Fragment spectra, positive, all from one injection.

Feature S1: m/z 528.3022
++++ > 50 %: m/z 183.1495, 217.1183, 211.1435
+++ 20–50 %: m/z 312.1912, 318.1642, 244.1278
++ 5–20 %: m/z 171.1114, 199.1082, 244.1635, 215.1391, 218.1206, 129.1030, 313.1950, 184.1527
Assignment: C24H42N5O8+; most likely C24H41N5O8 as [M+H]+. No structure assigned. Class: Polypeptides. Estimated probability 0.96. It comes off at 2.2 min.
Candidates for C24H41N5O8 [M+H]+, with the chance of each: 0.13 CC(C)CC(NC(=O)C1CCCN1)C(=O)NC(C(=O)N1CCCC1C(=O)NC(C(=O)O)C(C)O)C(C)O (in silico); 0.05 CCC(C)C(NC(=O)C1CCCN1)C(=O)NC(C(=O)N1CCCC1C(=O)NC(C(=O)O)C(C)O)C(C)O (in silico); 0.82 other
Peaks: m/z 129.1030 C6H13N2O+; m/z 183.1495 C10H19N2O+; m/z 199.1082 C9H15N2O3+; m/z 211.1435 C11H19N2O2+; m/z 215.1391 C10H19N2O3+; m/z 217.1183 C9H17N2O4+; m/z 244.1635 C11H22N3O3+

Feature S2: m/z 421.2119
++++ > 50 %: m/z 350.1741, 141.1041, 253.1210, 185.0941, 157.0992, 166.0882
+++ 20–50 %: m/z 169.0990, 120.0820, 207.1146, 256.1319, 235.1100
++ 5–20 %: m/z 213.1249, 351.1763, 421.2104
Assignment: C20H29N4O6+; most likely C20H28N4O6 as [M+H]+. No structure assigned. Estimated probability 0.98. It comes off at 3.0 min.
Candidates for C20H28N4O6 [M+H]+, with the chance of each: 0.22 CC(N)C(=O)N1CCCC1C(=O)NC(CO)C(=O)NC(Cc1ccccc1)C(=O)O (in silico); 0.78 other
Peaks: m/z 120.0820 C8H10N+; m/z 141.1041 C7H13N2O+; m/z 166.0882 C9H12NO2+; m/z 169.0990 C8H13N2O2+; m/z 213.1249 C10H17N2O3+; m/z 421.2104 precursor

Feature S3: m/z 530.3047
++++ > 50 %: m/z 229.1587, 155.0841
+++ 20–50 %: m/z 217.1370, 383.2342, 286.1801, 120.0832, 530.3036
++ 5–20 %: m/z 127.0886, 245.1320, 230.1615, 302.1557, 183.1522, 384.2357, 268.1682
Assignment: C27H40N5O6+; most likely C27H39N5O6 as [M+H]+. No structure assigned. Class: Polypeptides. Estimated probability 0.98. It comes off at 3.7 min.
Candidates for C27H39N5O6 [M+H]+, with the chance of each: 0.30 CCC(C)C(NC(=O)C1CCCN1C(=O)CNC(=O)C1CCCN1C(=O)C(N)Cc1ccccc1)C(=O)O; 0.07 CC(C)CC(NC(=O)C1CCCN1C(=O)CNC(=O)C1CCCN1C(=O)C(N)Cc1ccccc1)C(=O)O (in silico); 0.63 other
Peaks: m/z 127.0886 C6H11N2O+; m/z 155.0841 C12H11+; m/z 229.1587 C16H21O+; m/z 245.1320 C19H17+; m/z 286.1801 C18H24NO2+; m/z 383.2342 C23H31N2O3+ (C4H9N3O3 lost); m/z 530.3036 precursor

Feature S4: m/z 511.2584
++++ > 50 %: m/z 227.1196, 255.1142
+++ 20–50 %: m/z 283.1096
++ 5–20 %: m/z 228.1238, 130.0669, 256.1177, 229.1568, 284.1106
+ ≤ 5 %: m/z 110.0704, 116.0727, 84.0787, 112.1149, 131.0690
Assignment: C27H35N4O6+; most likely C27H34N4O6 as [M+H]+. No structure assigned. Estimated probability 0.94. It comes off at 4.5 min.
Peaks: m/z 110.0704 C5H8N3+; m/z 130.0669 C9H8N+; m/z 227.1196 C14H15N2O+; m/z 283.1096 C16H15N2O3+

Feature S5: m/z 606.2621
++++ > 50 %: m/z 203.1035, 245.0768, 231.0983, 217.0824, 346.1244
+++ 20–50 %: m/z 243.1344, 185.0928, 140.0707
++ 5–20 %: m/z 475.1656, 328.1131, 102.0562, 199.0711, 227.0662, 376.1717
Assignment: C24H40N5O13+; most likely C24H39N5O13 as [M+H]+. No structure assigned. Class: Carboxylic acids and derivatives. Estimated probability 0.99. It comes off at 2.7 min.
Candidates for C24H39N5O13 [M+H]+, with the chance of each: 0.06 CCC(C)C(NC(=O)C(CCC(=O)O)NC(=O)C(CC(=O)O)NC(=O)C(CCC(=O)O)NC(=O)C(N)C(C)O)C(=O)O (in silico); 0.04 CC(C)CC(NC(=O)C(CCC(=O)O)NC(=O)C(CC(=O)O)NC(=O)C(CCC(=O)O)NC(=O)C(N)C(C)O)C(=O)O (in silico); 0.90 other
Peaks: m/z 102.0562 C4H8NO2+; m/z 140.0707 C7H10NO2+; m/z 185.0928 C8H13N2O3+; m/z 199.0711 C8H11N2O4+; m/z 203.1035 C8H15N2O4+; m/z 217.0824 C8H13N2O5+; m/z 227.0662 C9H11N2O5+; m/z 231.0983 C9H15N2O5+; m/z 243.1344 C11H19N2O4+; m/z 245.0768 C9H13N2O6+; m/z 475.1656 C18H27N4O11+ (C6H13NO2 lost)

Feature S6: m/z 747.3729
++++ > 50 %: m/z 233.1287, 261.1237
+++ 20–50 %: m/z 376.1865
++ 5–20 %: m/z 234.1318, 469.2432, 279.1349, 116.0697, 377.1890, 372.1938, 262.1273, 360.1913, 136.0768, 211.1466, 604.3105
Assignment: C39H51N6O9+; most likely C39H50N6O9 as [M+H]+. No structure assigned. Class: Polypeptides. Estimated probability 0.94. It comes off at 4.4 min.
Peaks: m/z 116.0697 C5H10NO2+; m/z 136.0768 C8H10NO+; m/z 233.1287 C13H17N2O2+; m/z 261.1237 C14H17N2O3+

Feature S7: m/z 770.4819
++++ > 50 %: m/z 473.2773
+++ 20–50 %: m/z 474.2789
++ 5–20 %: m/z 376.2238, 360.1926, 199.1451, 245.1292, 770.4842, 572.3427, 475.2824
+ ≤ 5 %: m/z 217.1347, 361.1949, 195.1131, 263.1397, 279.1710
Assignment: C40H64N7O8+; most likely C40H63N7O8 as [M+H]+. No structure assigned. Class: Polypeptides. Estimated probability 0.96. It comes off at 4.3 min.
Candidates for C40H63N7O8 [M+H]+, with the chance of each: 0.15 CC(C)CC(NC(=O)C(Cc1ccccc1)NC(=O)C1CCCN1C(=O)C1CCCN1C(=O)C(NC(=O)C(NC(=O)C(N)C(C)C)C(C)C)C(C)C)C(=O)O (in silico); 0.85 other
Peaks: m/z 199.1451 C10H19N2O2+; m/z 217.1347 C13H17N2O+; m/z 245.1292 C14H17N2O2+; m/z 770.4842 precursor

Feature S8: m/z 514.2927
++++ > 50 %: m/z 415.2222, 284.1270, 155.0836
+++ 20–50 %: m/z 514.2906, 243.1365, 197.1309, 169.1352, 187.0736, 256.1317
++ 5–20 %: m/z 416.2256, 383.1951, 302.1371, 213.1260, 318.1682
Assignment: C23H40N5O8+; most likely C23H39N5O8 as [M+H]+. No structure assigned. Estimated probability 0.96. It comes off at 3.0 min.
Peaks: m/z 169.1352 C9H17N2O+; m/z 284.1270 C12H18N3O5+; m/z 302.1371 C12H20N3O6+; m/z 514.2906 precursor

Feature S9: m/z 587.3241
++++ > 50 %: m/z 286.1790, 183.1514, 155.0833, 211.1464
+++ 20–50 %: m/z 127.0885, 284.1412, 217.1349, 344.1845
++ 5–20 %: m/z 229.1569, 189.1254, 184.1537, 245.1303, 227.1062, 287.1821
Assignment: C29H43N6O7+; most likely C29H42N6O7 as [M+H]+. No structure assigned. Class: Polypeptides. Estimated probability 0.97. It comes off at 3.7 min.
Candidates for C29H42N6O7 [M+H]+, with the chance of each: 0.09 CC(C)CC(NC(=O)C1CCCN1C(=O)C(Cc1ccccc1)NC(=O)C1CCCN1C(=O)CN)C(=O)NCC(=O)O (in silico); 0.03 CCC(C)C(NC(=O)C1CCCN1C(=O)C(Cc1ccccc1)NC(=O)C1CCCN1C(=O)CN)C(=O)NCC(=O)O (in silico); 0.88 other
Peaks: m/z 127.0885 C6H11N2O+; m/z 155.0833 C7H11N2O2+; m/z 183.1514 C10H19N2O+; m/z 217.1349 C13H17N2O+

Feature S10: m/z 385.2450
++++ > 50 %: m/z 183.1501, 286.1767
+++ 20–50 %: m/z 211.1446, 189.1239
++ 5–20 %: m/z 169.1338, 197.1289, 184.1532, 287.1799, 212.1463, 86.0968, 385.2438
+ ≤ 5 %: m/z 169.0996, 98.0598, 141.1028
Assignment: C18H33N4O5+; most likely C18H32N4O5 as [M+H]+. No structure assigned. Class: Polypeptides. Estimated probability 1.00. It comes off at 2.7 min.
Candidates for C18H32N4O5 [M+H]+, with the chance of each: 0.17 CC(C)CC(NC(=O)C1CCCN1C(=O)C(N)C(C)C)C(=O)NCC(=O)O (in silico); 0.05 CCC(C)C(NC(=O)C1CCCN1C(=O)C(N)C(C)C)C(=O)NCC(=O)O (in silico); 0.78 other
Peaks: m/z 86.0968 C5H12N+; m/z 169.1338 C9H17N2O+; m/z 183.1501 C10H19N2O+; m/z 189.1239 C8H17N2O3+ (C10H16N2O2 lost); m/z 197.1289 C10H17N2O2+ (C8H16N2O3 lost); m/z 211.1446 C11H19N2O2+ (C7H14N2O3 lost); m/z 286.1767 C13H24N3O4+ (C5H9NO lost); m/z 385.2438 precursor

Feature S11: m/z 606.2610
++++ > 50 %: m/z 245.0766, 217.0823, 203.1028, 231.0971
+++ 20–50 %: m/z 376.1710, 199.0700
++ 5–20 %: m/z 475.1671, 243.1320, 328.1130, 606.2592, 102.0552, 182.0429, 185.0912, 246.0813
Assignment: C24H40N5O13+; most likely C24H39N5O13 as [M+H]+. No structure assigned. Estimated probability 0.93. It comes off at 2.2 min.
Peaks: m/z 102.0552 C4H8NO2+; m/z 185.0912 C8H13N2O3+; m/z 203.1028 C8H15N2O4+; m/z 217.0823 C8H13N2O5+; m/z 231.0971 C9H15N2O5+; m/z 245.0766 C9H13N2O6+; m/z 606.2592 precursor

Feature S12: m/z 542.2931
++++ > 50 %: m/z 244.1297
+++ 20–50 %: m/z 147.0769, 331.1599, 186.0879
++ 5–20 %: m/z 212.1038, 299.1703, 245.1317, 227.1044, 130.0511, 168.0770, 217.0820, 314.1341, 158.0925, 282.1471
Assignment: C23H40N7O8+; most likely C23H39N7O8 as [M+H]+. No structure assigned. Class: Polypeptides. Estimated probability 0.94. It comes off at 2.3 min.
Peaks: m/z 130.0511 C5H8NO3+; m/z 147.0769 C5H11N2O3+; m/z 158.0925 C6H12N3O2+; m/z 168.0770 C7H10N3O2+; m/z 186.0879 C7H12N3O3+; m/z 212.1038 C9H14N3O3+

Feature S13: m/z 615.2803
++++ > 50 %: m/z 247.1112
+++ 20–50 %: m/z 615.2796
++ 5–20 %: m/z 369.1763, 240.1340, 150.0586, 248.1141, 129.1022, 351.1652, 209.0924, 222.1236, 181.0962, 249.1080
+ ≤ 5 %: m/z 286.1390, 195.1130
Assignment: C26H43N6O9S+; most likely C26H42N6O9S as [M+H]+. No structure assigned. Class: Polypeptides. Estimated probability 0.94. It comes off at 2.1 min.
Candidates for C26H42N6O9S [M+H]+, with the chance of each: 0.21 CSCCC(NC(=O)C1CCCN1C(=O)C(CCC(=O)O)NC(=O)C(CCCCN)NC(=O)C1CCC(=O)N1)C(=O)O (in silico); 0.79 other
Peaks: m/z 129.1022 C6H13N2O+; m/z 150.0586 C5H12NO2S+; m/z 181.0962 C9H13N2O2+; m/z 195.1130 C10H15N2O2+; m/z 209.0924 C10H13N2O3+; m/z 222.1236 C11H16N3O2+; m/z 240.1340 C11H18N3O3+; m/z 615.2796 precursor

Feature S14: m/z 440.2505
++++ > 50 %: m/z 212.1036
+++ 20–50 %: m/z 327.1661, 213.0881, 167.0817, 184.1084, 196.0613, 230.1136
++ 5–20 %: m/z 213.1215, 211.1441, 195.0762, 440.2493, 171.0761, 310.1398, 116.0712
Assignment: C20H34N5O6+; most likely C20H33N5O6 as [M+H]+. No structure assigned. Estimated probability 0.99. It comes off at 2.6 min.
Candidates for C20H33N5O6 [M+H]+, with the chance of each: 0.07 CCC(C)C(N)C(=O)N1CCCC1C(=O)NC(CC(N)=O)C(=O)N1CCCC1C(=O)O (in silico); 0.05 CC(C)CC(N)C(=O)N1CCCC1C(=O)NC(CC(N)=O)C(=O)N1CCCC1C(=O)O (in silico); 0.88 other
Peaks: m/z 116.0712 C5H10NO2+; m/z 167.0817 C8H11N2O2+; m/z 171.0761 C7H11N2O3+; m/z 184.1084 C8H14N3O2+; m/z 195.0762 C9H11N2O3+; m/z 211.1441 C11H19N2O2+; m/z 212.1036 C9H14N3O3+; m/z 213.0881 C9H13N2O4+; m/z 230.1136 C9H16N3O4+; m/z 310.1398 C14H20N3O5+ (C6H14N2O lost); m/z 327.1661 C14H23N4O5+ (C6H11NO lost); m/z 440.2493 precursor

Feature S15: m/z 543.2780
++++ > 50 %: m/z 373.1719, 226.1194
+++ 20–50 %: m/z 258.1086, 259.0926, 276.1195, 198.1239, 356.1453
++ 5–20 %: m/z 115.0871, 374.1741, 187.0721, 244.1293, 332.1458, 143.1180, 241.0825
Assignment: C23H39N6O9+; most likely C23H38N6O9 as [M+H]+. No structure assigned. Estimated probability 0.96. It comes off at 2.7 min.
Peaks: m/z 115.0871 C5H11N2O+; m/z 143.1180 C7H15N2O+; m/z 198.1239 C9H16N3O2+; m/z 226.1194 C10H16N3O3+; m/z 244.1293 C10H18N3O4+; m/z 258.1086 C10H16N3O5+; m/z 276.1195 C10H18N3O6+

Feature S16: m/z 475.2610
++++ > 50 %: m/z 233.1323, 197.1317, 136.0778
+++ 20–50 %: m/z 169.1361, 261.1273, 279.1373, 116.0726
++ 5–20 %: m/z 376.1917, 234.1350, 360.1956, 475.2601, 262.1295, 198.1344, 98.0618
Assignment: C24H35N4O6+; most likely C24H34N4O6 as [M+H]+. No structure assigned. Class: Polypeptides. Estimated probability 0.98. It comes off at 3.1 min.
Candidates for C24H34N4O6 [M+H]+, with the chance of each: 0.23 CC(C)C(N)C(=O)N1CCCC1C(=O)NC(Cc1ccc(O)cc1)C(=O)N1CCCC1C(=O)O (in silico); 0.77 other
Peaks: m/z 98.0618 C5H8NO+; m/z 116.0726 C5H10NO2+; m/z 197.1317 C15H17+; m/z 233.1323 C18H17+; m/z 261.1273 C19H17O+; m/z 475.2601 precursor

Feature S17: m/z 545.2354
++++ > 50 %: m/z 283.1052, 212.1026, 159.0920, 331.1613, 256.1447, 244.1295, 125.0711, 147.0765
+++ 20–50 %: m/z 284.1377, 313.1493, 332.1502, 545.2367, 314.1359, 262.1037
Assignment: C25H33N6O8+; most likely C25H32N6O8 as [M+H]+. No structure assigned. Class: Polypeptides. Estimated probability 0.99. It comes off at 2.2 min.
Peaks: m/z 125.0711 C6H9N2O+; m/z 147.0765 C5H11N2O3+; m/z 159.0920 C10H11N2+; m/z 212.1026 C9H14N3O3+; m/z 244.1295 C10H18N3O4+; m/z 256.1447 C15H18N3O+; m/z 262.1037 C9H16N3O6+; m/z 545.2367 precursor

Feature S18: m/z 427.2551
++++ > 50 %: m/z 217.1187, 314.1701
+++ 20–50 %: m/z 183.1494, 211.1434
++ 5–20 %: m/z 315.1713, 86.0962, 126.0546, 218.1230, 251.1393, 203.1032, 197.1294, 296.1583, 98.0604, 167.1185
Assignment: C20H35N4O6+; most likely C20H34N4O6 as [M+H]+. No structure assigned. Class: Polypeptides. Estimated probability 0.95. It comes off at 2.4 min.
Candidates for C20H34N4O6 [M+H]+, with the chance of each: 0.12 CC(C)CC(N)C(=O)N1CCCC1C(=O)N1CCCC1C(=O)NC(C(=O)O)C(C)O (in silico); 0.08 CCC(C)C(N)C(=O)N1CCCC1C(=O)N1CCCC1C(=O)NC(C(=O)O)C(C)O (in silico); 0.80 other
Peaks: m/z 86.0962 C5H12N+; m/z 98.0604 C5H8NO+; m/z 126.0546 C6H8NO2+; m/z 167.1185 C9H15N2O+; m/z 183.1494 C10H19N2O+; m/z 197.1294 C10H17N2O2+; m/z 203.1032 C8H15N2O4+; m/z 211.1434 C11H19N2O2+; m/z 217.1187 C9H17N2O4+; m/z 251.1393 C13H19N2O3+ (C7H16N2O3 lost); m/z 296.1583 C14H22N3O4+ (C6H13NO2 lost); m/z 314.1701 C14H24N3O5+ (C6H11NO lost)

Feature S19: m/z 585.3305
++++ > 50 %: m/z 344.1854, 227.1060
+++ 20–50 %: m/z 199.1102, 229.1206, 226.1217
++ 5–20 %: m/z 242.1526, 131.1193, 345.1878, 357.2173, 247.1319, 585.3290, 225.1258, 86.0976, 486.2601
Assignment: C26H45N6O9+; most likely C26H44N6O9 as [M+H]+. No structure assigned. Class: Carboxylic acids and derivatives. Estimated probability 0.98. It comes off at 3.1 min.
Peaks: m/z 86.0976 C5H12N+; m/z 131.1193 C6H15N2O+; m/z 226.1217 C15H16NO+; m/z 486.2601 C21H36N5O8+ (C5H9NO lost); m/z 585.3290 precursor

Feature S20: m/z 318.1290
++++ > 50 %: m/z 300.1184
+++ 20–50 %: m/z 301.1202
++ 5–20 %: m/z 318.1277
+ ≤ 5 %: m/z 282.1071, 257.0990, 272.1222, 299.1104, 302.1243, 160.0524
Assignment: Best formula C12H19N3O7 as [M+H]+; not identified further. It comes off at 4.2 min.
Peaks: m/z 282.1071 C12H16N3O5+ (2 H2O lost); m/z 300.1184 C12H18N3O6+ (H2O lost); m/z 318.1277 precursor

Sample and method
Source given for the study: environmental samples
Instrument: maXis
Preparation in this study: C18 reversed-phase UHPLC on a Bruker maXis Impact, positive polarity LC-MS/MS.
Setting: cave
Material: bacterial isolate
Project: Cave Bacteria Metabolic Profiling
